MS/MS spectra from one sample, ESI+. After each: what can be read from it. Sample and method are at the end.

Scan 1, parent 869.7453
Dominant (30-100%) | 184.0726 [C5H15NO4P+]	858.6874
Intermediate (5-30%) | 689.6434	810.5923	821.5950	859.6953
Minor (0-5%) | 185.0747	826.5674	851.7206	866.6569
What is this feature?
Fragments are those of a sphingomyelin. Mass fits SM 46:2;O2, C51H101N2O6P, as [M+H]+. Retention time: 541 s.

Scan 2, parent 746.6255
Dominant (30-100%) | 184.0728	575.5029 [C37H67O4+]	605.5470
Intermediate (5-30%) | 421.3312 [C26H45O4+]	447.3446 [C28H47O4+]	449.3660 [C28H49O4+]	573.4829	604.5337 [C38H70NO4+]	627.5229	729.5935
What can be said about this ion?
[M+NH4]+ of TG 43:4, C46H80O6 (rule-based lipid annotation). Retention time: 540 s.

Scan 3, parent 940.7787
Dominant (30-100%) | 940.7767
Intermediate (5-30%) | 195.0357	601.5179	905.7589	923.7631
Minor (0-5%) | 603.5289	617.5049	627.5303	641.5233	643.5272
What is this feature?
No annotation. Retention time: 569 s.

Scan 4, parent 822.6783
Dominant (30-100%) | 523.3975 [C31H55O6+]	603.5306
Intermediate (5-30%) | 264.2680 [C18H34N+]	292.2988 [C20H38N+]	521.3773	525.4130 [C31H57O6+]	642.6548 [C44H84NO+]	660.6651 [C44H86NO2+]	675.6218 [C43H81NO4+•]	773.6234
Identity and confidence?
C49H92NO8+; most likely C49H88O8 as [M+NH4]+. No structure assigned. Class: Glycerolipids. Retention time: 527 s.
Structure candidates for C49H88O8 [M+NH4]+, most likely first: CCCCCCCCC=CCCCCCCCC(=O)OCC(COC(=O)CCCCCCCC=CCCCCCCCC)OC(=O)CCCCCCCC(=O)OC (in silico) (7%); CCCCCCCCC=CCCCCCCCC(=O)OCC(COC(=O)CCCCCCCC(=O)OC)OC(=O)CCCCCCCC=CCCCCCCCC (in silico) (6%); not listed (87%)

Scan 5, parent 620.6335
Dominant (30-100%) | 620.6310 [C41H82NO2+ (precursor)]
Intermediate (5-30%) | 266.2830 [C18H36N+]	354.3716 [C23H48NO+]	602.6220 [C41H80NO+ (H2O lost)]
Minor (0-5%) | 250.2510	252.2655	254.2804	284.2941 [C18H38NO+]	525.2120	618.6417
Annotation?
Ion formula C41H82NO2+; adduct and structure open. Retention time: 535 s.

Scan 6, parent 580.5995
Dominant (30-100%) | 268.2999 [C18H38N+]	562.5923 [C38H76NO+ (H2O lost)]	580.5979 [C38H78NO2+ (precursor)]
Intermediate (5-30%) | 286.3116 [C18H40NO+]	312.3287 [C20H42NO+]
Minor (0-5%) | 57.0723	71.0874	239.2381 [C16H31O+]	240.2425	578.6733
Best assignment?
C38H78NO2+; most likely C38H77NO2 as [M+H]+. No structure assigned. Retention time: 514 s.
Structure candidates for C38H77NO2 [M+H]+, most likely first: N-[(2S,3R)-3-hydroxyoctadecan-2-yl]icosanamide, CCCCCCCCCCCCCCCCCCCC(=O)NC(C)C(O)CCCCCCCCCCCCCCC (29%); N-(1-hydroxyoctadecan-2-yl)icosanamide, CCCCCCCCCCCCCCCCCCCC(=O)NC(CO)CCCCCCCCCCCCCCCC (10%); not listed (61%)

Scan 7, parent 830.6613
Dominant (30-100%) | 668.6500	830.6575 [C47H93NO8P+ (precursor)]
Intermediate (5-30%) | 184.0726 [C5H15NO4P+]	633.6328 [C46H81+]	650.6398	689.6302	795.6862	813.6946
Minor (0-5%) | 632.6296	812.6812
What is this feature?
phosphatidylcholine; PC 39:1; C47H92NO8P; [M+H]+. Sum composition; the individual chains are not resolved. Retention time: 508 s.

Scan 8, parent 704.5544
Dominant (30-100%) | 313.2741 [C19H37O3+]	704.5543 [C39H79NO7P+ (precursor)]
Intermediate (5-30%) | 392.2934 [C20H43NO4P+]	563.5367 [C37H71O3+]
Minor (0-5%) | 184.0727 [C5H15NO4P+]	294.3177 [C20H40N+]	307.3020 [C21H39O+]	436.2805 [C21H43NO6P+]	686.5456 [C39H77NO6P+ (H2O lost)]
Which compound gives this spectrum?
Formula only (level 4): ion C39H79NO7P+; adduct uncertain. Retention time: 466 s.

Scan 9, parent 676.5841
Dominant (30-100%) | 659.5610 [C42H75O5+ (NH3 lost)]	676.5870 [C42H78NO5+ (precursor)]
Intermediate (5-30%) | 287.2354	315.2718	327.2879 [C20H39O3+]	355.3206 [C22H43O3+]	389.3029	641.5406	658.6362
Minor (0-5%) | 264.2705 [C18H34N+]
Annotation?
Tentative composition C42H78NO5+. Retention time: 497 s.

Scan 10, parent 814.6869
Dominant (30-100%) | 517.4243 [C33H57O4+]	573.4865 [C37H65O4+]	599.5021 [C39H67O4+]	814.6846 [C51H92NO6+ (precursor)]
Intermediate (5-30%) | 184.0735 [C9H12O4+•]	519.4406 [C33H59O4+]	543.4399 [C35H59O4+]	575.5007 [C37H67O4+]	601.5170 [C39H69O4+]	797.6597
Best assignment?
The ion is best explained as C51H92NO6+. Retention time: 573 s.

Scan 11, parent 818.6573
Dominant (30-100%) | 184.0743 [C5H15NO4P+]	677.6346
Intermediate (5-30%) | 185.0770	675.6261	676.6318	760.5804
Minor (0-5%) | 125.0006	633.5781	816.0668
Identity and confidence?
Level 4: C46H93NO8P+. Retention time: 525 s.

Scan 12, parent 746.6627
Dominant (30-100%) | 184.0739	425.3964	605.5488 [C39H73O4+]	729.6358 [C47H85O5+ (NH3 lost)]	746.6592 [C47H88NO5+ (precursor)]
Intermediate (5-30%) | 269.2262 [C20H29+]	287.2398	361.2756 [C23H37O3+]	552.6085 [C37H78NO+]	711.6306 [C47H83O4+ (H2O + NH3 lost)]
Which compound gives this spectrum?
Level 3: DG 20:4_24:0 | C47H84O5 | [M+NH4]+. Retention time: 568 s.

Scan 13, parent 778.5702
Dominant (30-100%) | 389.3046 [C25H41O3+]	390.2780	637.5526	778.5682 [C45H81NO7P+ (precursor)]
Intermediate (5-30%) | 386.2773	387.2800	512.3112 [C27H47NO6P+]
Minor (0-5%) | 385.2723	393.2963	760.5624
Identity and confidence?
[M+H]+ of C45H80NO7P. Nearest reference: PE O-40:6; the fit is partial. (ether phosphatidylethanolamine). Retention time: 439 s.

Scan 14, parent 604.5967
Dominant (30-100%) | 264.2691 [C18H34N+]	604.6002 [C40H78NO2+ (precursor)]
Intermediate (5-30%) | 282.2798 [C18H36NO+]	586.5882
Minor (0-5%) | 252.2679 [C17H34N+]	340.3595	574.5973 [C39H76NO+ (CH2O lost)]
What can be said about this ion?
C40H78NO2+; most likely C40H79NO3 as [M+H-H2O]+. No structure assigned. Retention time: 479 s.

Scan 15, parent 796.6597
Dominant (30-100%) | 497.3820 [C29H53O6+]	523.3989 [C31H55O6+]	577.5178 [C37H69O4+]	796.6641 [C47H90NO8+ (precursor)]
Intermediate (5-30%) | 747.6123 [C46H83O7+ (CH7NO lost)]
Minor (0-5%) | 185.1184	491.3776	779.6284
Best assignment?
C47H90NO8+; most likely C47H86O8 as [M+NH4]+. No structure assigned. Class: Glycerolipids. Retention time: 522 s.
Structure candidates for C47H86O8 [M+NH4]+, most likely first: CCCCCCCCC=CCCCCCCCC(=O)OCC(COC(=O)CCCCCCCCCCCCCCC)OC(=O)CCCCCCCC(=O)OC (in silico) (10%); CCCCCCCCC=CCCCCCCCC(=O)OC(COC(=O)CCCCCCCCCCCCCCC)COC(=O)CCCCCCCC(=O)OC (in silico) (8%); not listed (82%)

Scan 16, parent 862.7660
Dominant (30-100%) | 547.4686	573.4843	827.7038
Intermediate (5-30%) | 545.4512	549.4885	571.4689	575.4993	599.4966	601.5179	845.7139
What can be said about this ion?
Unassigned. Retention time: 533 s.

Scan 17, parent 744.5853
Dominant (30-100%) | 339.2886 [C21H39O3+]	744.5865 [C42H83NO7P+ (precursor)]
Intermediate (5-30%) | 353.3034 [C22H41O3+]	406.3058 [C25H42O4+•]	603.5657
Minor (0-5%) | 184.0720	321.3134	367.3202 [C23H43O3+]	392.2910 [C20H43NO4P+]	462.2969 [C23H45NO6P+]
Which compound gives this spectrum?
Ion formula C42H83NO7P+; adduct and structure open. Class: Glycerophospholipids. Retention time: 482 s.

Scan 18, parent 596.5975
Dominant (30-100%) | 578.5853 [C38H76NO2+ (H2O lost)]	596.5935 [C38H78NO3+ (precursor)]
Intermediate (5-30%) | 284.2966 [C18H38NO+]	312.3264 [C20H42NO+]	561.5193	579.5317
Minor (0-5%) | 294.3139	330.3371 [C20H44NO2+]	337.2732
What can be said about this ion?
[M+H]+ of Cer 38:0;O2, C38H77NO3; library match, given at the level the spectrum supports. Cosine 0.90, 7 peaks. Retention time: 494 s.

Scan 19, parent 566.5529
Dominant (30-100%) | 264.2674 [C18H34N+]	548.5371
Intermediate (5-30%) | 252.2665	282.2768	530.5272 [C36H68NO+ (2 H2O lost)]	566.5496 [C36H72NO3+ (precursor)]
Minor (0-5%) | 282.2950
Identity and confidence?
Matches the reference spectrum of Cer 18:1;O2/18:0: C36H71NO3, ion [M+H]+. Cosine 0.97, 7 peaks. Retention time: 453 s.

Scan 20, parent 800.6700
Dominant (30-100%) | 800.6675
Intermediate (5-30%) | 503.4090 [C32H55O4+]	599.5006 [C39H67O4+]	601.5177 [C39H69O4+]	602.5851 [C40H76NO2+]	620.5961 [C40H78NO3+]	782.6440 [C50H86O6+•]	783.6597
Minor (0-5%) | 264.2706 [C18H34N+]	505.4278 [C32H57O4+]
What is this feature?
Level 4: C50H90NO6+. Retention time: 563 s.

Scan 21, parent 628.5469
Dominant (30-100%) | 355.2847 [C21H39O4+]	383.3147 [C23H43O4+]	523.4717 [C33H63O4+]	628.5473 [C37H74NO6+ (precursor)]
Intermediate (5-30%) | 551.5038 [C35H67O4+ (C2H7NO2 lost)]
Minor (0-5%) | 239.2373	327.2547	411.3505 [C25H47O4+]	495.4423
Annotation?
[M+NH4]+ of TG 34:0, C37H70O6 (rule-based lipid annotation). Retention time: 504 s.

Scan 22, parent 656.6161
Dominant (30-100%) | 621.5785 [C40H77O4+ (H2O + NH3 lost)]
Intermediate (5-30%) | 341.3033 [C21H41O3+]	355.3184	656.6213 [C40H82NO5+ (precursor)]
Identity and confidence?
Tentative composition C40H82NO5+. Retention time: 547 s.

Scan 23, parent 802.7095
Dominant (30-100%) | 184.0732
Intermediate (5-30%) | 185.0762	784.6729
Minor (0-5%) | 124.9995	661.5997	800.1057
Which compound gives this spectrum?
No confident match or formula. Retention time: 495 s.

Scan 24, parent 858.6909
Dominant (30-100%) | 717.6722	858.6901 [C49H97NO8P+ (precursor)]
Intermediate (5-30%) | 184.0735 [C5H15NO4P+]	599.5000
Minor (0-5%) | 601.5180
Best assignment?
Ion formula C49H97NO8P+; adduct and structure open. Retention time: 566 s.

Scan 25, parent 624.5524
Dominant (30-100%) | 327.2899 [C20H39O3+]	337.2738 [C21H37O3+]	589.5156	624.5546 [C38H74NO5+ (precursor)]
Intermediate (5-30%) | 325.2747 [C20H37O3+]	339.2897 [C21H39O3+]	606.6079	607.5272 [C38H71O5+ (NH3 lost)]
Minor (0-5%) | 263.2374
Annotation?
Head-group and chain ions give diacylglycerol: DG 17:0_18:2, C38H70O5, [M+NH4]+. Retention time: 476 s.

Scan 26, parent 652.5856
Dominant (30-100%) | 339.2884 [C21H39O3+]	353.3040 [C22H41O3+]	617.5456	634.6388	652.5875 [C40H78NO5+ (precursor)]
Intermediate (5-30%) | 264.2672 [C18H34N+]	265.2708	355.3224 [C22H43O3+]	616.6260	635.5596 [C40H75O5+ (NH3 lost)]
What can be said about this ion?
Fragments are those of a diacylglycerol. Mass fits DG 18:1_19:1, C40H74O5, as [M+NH4]+. Retention time: 501 s.

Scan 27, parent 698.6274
Dominant (30-100%) | 341.3037 [C21H41O3+]	663.6143	698.6274 [C42H84NO6+ (precursor)]
Intermediate (5-30%) | 340.2936	397.3325 [C24H45O4+]	398.3722	425.3606 [C26H49O4+]	579.5339 [C37H71O4+]	607.5621	681.6002 [C42H81O6+ (NH3 lost)]
Identity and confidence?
Ion formula C42H84NO6+; adduct and structure open. Class: Glycerolipids. Retention time: 565 s.

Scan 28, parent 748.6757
Dominant (30-100%) | 449.3958	713.6432 [C47H85O4+ (H2O + NH3 lost)]	748.6710
Intermediate (5-30%) | 184.0726	337.2774 [C24H35N+•]	339.2895 [C21H39O3+]	451.4141 [C29H55O3+]	577.5157	633.5609	731.6517 [C47H87O5+ (NH3 lost)]
What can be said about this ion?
DG 44:3, C47H86O5, [M+NH4]+; diacylglycerol by its class-specific fragments. Retention time: 568 s.

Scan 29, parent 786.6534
Dominant (30-100%) | 786.6578 [C49H88NO6+ (precursor)]
Intermediate (5-30%) | 184.0737	487.3755	489.3915 [C31H53O4+]	573.4852 [C37H65O4+]	575.5016 [C37H67O4+]	599.5015 [C39H67O4+]	601.5200 [C39H69O4+]	769.6313 [C49H85O6+ (NH3 lost)]
Minor (0-5%) | 515.4101 [C33H55O4+]
Best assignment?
Lipid: TG 46:5 (C49H84O6, [M+NH4]+). Only the total of carbons and double bonds is known. Retention time: 558 s.

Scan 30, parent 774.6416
Dominant (30-100%) | 184.0745 [C9H12O4+•]	594.5810 [C38H76NO3+]	612.5911 [C38H78NO4+]
Intermediate (5-30%) | 576.5684 [C38H74NO2+]	739.6210	757.6339
Minor (0-5%) | 284.2957
Annotation?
Best formula C44H87NO9 as [M+H]+; not identified further. Retention time: 448 s.

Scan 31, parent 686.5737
Dominant (30-100%) | 339.2897 [C21H39O3+]	669.5445 [C43H73O5+ (NH3 lost)]	686.5728 [C43H76NO5+ (precursor)]
Intermediate (5-30%) | 313.2528 [C22H33O+]	315.2701 [C22H35O+]	337.2767	387.2917 [C25H39O3+]	389.3051 [C25H41O3+]	633.5728	651.5349 [C43H71O4+ (H2O + NH3 lost)]
Annotation?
Ion formula C43H76NO5+; adduct and structure open. Class: Glycerolipids. Retention time: 464 s.

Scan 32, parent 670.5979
Dominant (30-100%) | 397.3307 [C24H45O4+]	551.5013 [C35H67O4+]	670.5974 [C40H80NO6+ (precursor)]
Intermediate (5-30%) | 313.2727 [C19H37O3+]	341.3042 [C21H41O3+]	565.5242	635.5879
Minor (0-5%) | 369.2960	383.3157 [C23H43O4+]	653.5765 [C40H77O6+ (NH3 lost)]
Identity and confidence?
C40H80NO6+; most likely C40H76O6 as [M+NH4]+. No structure assigned. Class: Glycerolipids. Retention time: 543 s.

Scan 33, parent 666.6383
Dominant (30-100%) | 264.2685 [C18H34N+]	630.6166 [C42H80NO2+ (2 H2O lost)]	648.6268 [C42H82NO3+ (H2O lost)]
Intermediate (5-30%) | 252.2678 [C17H34N+]	342.3091	364.2935	547.4694	618.6160 [C41H80NO2+ (CH4O2 lost)]	631.5553	649.5645
Which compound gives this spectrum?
Ion formula C42H84NO4+; adduct and structure open. Retention time: 497 s.

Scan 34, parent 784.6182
Dominant (30-100%) | 395.3518 [C25H47O3+]	784.6165 [C45H87NO7P+ (precursor)]
Intermediate (5-30%) | 390.2765 [C20H41NO4P+]	392.2910 [C20H43NO4P+]	393.3353 [C25H45O3+]	643.5993
Minor (0-5%) | 339.2890 [C21H39O3+]	518.3567	766.6159 [C45H85NO6P+ (H2O lost)]	766.6487
What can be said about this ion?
Level 3: C45H86NO7P | [M+H]+ | PE O-40:3 or isomer. Retention time: 504 s.

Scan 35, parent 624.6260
Dominant (30-100%) | 606.6148	624.6255 [C40H82NO3+ (precursor)]
Intermediate (5-30%) | 266.2837 [C18H36N+]	284.2937 [C18H38NO+]	340.3559 [C22H46NO+]
Minor (0-5%) | 302.3056 [C18H40NO2+]	588.6088 [C40H78NO+ (2 H2O lost)]
Annotation?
Lipid Cer 40:0;O2 (C40H81NO3, [M+H]+), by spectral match. Compound class: ceramide. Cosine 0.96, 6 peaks. Retention time: 486 s.

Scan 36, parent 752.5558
Dominant (30-100%) | 361.2738 [C23H37O3+]	392.2927	752.5547 [C43H79NO7P+ (precursor)]
Intermediate (5-30%) | 484.2791	611.5385 [C41H71O3+]
Minor (0-5%) | 203.1796 [C15H23+]	269.2266	294.3157 [C20H40N+]	307.2995 [C21H39O+]	734.5464 [C43H77NO6P+ (H2O lost)]
What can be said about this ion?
[M+H]+ of PE O-38:5, C43H78NO7P. Retention time: 447 s.

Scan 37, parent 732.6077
Dominant (30-100%) | 732.6046
Intermediate (5-30%) | 184.0731	407.3144 [C25H43O4+]	409.3291 [C25H45O4+]	433.3294 [C27H45O4+]	435.3441	599.5034 [C39H67O4+]	627.5312	715.5879 [C45H79O6+ (NH3 lost)]
Minor (0-5%) | 340.2917
Annotation?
[M+NH4]+ of TG 42:4, C45H78O6 (rule-based lipid annotation). Retention time: 527 s.

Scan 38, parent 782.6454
Dominant (30-100%) | 602.5859 [C40H76NO2+]	764.6376 [C46H86NO7+ (H2O lost)]	782.6460 [C46H88NO8+ (precursor)]
Intermediate (5-30%) | 264.2705 [C18H34N+]	584.5765 [C40H74NO+]	620.5939
Minor (0-5%) | 262.2542 [C18H32N+]
Identity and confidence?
Ion formula C46H88NO8+; adduct and structure open. Class: Sphingolipids. Retention time: 448 s.

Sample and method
Source: Mus musculus
Genotype: db/+ heterozygote
Treatment: high-fat diet (54% kcal lard)
Time: 36 weeks of age
Material: sciatic nerve
Method: QTOF positive mode
Strain: BL6 (C57BL/6J)
Study: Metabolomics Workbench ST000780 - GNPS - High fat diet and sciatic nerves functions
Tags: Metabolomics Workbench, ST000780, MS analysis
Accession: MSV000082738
